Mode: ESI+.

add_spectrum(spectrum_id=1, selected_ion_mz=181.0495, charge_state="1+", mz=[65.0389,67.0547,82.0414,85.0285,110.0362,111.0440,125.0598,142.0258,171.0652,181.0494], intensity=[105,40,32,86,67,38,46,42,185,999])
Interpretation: Level 2: Syringic acid | C9H10O5 | [M+H-H2O]+ | COc1cc(C(=O)O)cc(OC)c1O. Observed at 206 s.
Assigned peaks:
  181.0494 C9H9O4+ precursor
  142.0258 C6H6O4+•
  125.0598 C7H9O2+
  111.0440 C6H7O2+
  110.0362 C6H6O2+•
  85.0285 C4H5O2+
  67.0547 C5H7+
  65.0389 C5H5+

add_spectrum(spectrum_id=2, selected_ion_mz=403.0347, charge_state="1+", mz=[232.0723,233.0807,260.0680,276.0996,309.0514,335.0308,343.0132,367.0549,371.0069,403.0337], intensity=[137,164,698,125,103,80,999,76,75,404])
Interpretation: Likely formula C17H16Cl2O7 ([M+H]+, ion C17H17Cl2O7+). Observed at 364 s.
Candidates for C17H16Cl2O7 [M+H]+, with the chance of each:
  COC(=O)C(CC(=O)C(Cl)Cl)c1cc(=O)oc2c(OC)c(OC)ccc12 (in silico) (16%)
  something else (84%)
Assigned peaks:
  403.0337 C17H17Cl2O7+ precursor
  343.0132 C15H13Cl2O5+
  335.0308 C16H12ClO6+
  276.0996 C15H16O5+•
  260.0680 C14H12O5+•
  233.0807 C13H13O4+
  232.0723 C13H12O4+•

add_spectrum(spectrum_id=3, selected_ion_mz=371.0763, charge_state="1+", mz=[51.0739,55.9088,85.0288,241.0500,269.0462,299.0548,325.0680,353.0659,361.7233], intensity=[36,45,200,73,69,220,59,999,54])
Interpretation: Composition C19H15O8+; not identified further. Observed at 291 s.
Assigned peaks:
  353.0659 C19H13O7+
  299.0548 C16H11O6+
  241.0500 C14H9O4+
  85.0288 C4H5O2+

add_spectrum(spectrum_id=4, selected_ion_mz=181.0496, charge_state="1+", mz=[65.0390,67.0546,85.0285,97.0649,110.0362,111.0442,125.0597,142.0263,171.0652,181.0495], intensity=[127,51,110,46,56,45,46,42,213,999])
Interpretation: Putatively Syringic acid (C9H10O5, [M+H-H2O]+): COc1cc(C(=O)O)cc(OC)c1O. Observed at 180 s.
Assigned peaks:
  181.0495 C9H9O4+ precursor
  142.0263 C6H6O4+•
  125.0597 C7H9O2+
  111.0442 C6H7O2+
  110.0362 C6H6O2+•
  97.0649 C6H9O+
  85.0285 C4H5O2+
  67.0546 C5H7+
  65.0390 C5H5+

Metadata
Instrument: Q Exactive
Method: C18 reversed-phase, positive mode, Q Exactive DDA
Run type: pooled QC
Dataset: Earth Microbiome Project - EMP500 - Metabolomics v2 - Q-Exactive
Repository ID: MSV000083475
